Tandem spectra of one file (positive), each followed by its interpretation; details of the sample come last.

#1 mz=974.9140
575.505 | 64 <C37H67O4+>; 577.513 | 13; 589.525 | 16; 603.533 | 86 <C39H71O4+>; 673.617 | 46; 675.631 | 112 <C44H83O4+>; 677.642 | 109 <C44H85O4+>; 687.640 | 16; 689.645 | 6 <C45H85O4+>; 701.645 | 84 <C46H85O4+>; 703.668 | 7; 957.886 | 7 <C62H117O6+ (NH3 lost)>; 957.946 | 7; 974.914 | 1000 <precursor>
ID: The ion is C62H120NO6+. RT 11.5 min.

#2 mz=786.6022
184.072 | 146 <C5H15NO4P+>; 185.082 | 7; 207.998 | 11; 579.531 | 8 <C37H71O4+>; 786.601 | 1000 <precursor>
ID: The ion is C44H85NO8P+. RT 11.6 min.

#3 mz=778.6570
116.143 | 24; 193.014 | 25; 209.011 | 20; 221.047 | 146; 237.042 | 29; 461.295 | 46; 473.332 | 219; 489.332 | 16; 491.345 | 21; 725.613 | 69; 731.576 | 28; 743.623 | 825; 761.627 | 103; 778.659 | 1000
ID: Unassigned. RT 12.2 min.

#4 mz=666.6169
147.114 | 13; 161.132 | 17; 175.147 | 11; 243.212 | 17; 259.240 | 13; 369.351 | 1000 <C27H45+>; 631.537 | 24; 666.621 | 445 <precursor>
ID: Level 3: CE 18:2 | C45H76O2 | [M+NH4]+. RT 12.4 min.

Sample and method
Method: positive mode QTOF lipidomics
Run type: pooled QC
Dataset: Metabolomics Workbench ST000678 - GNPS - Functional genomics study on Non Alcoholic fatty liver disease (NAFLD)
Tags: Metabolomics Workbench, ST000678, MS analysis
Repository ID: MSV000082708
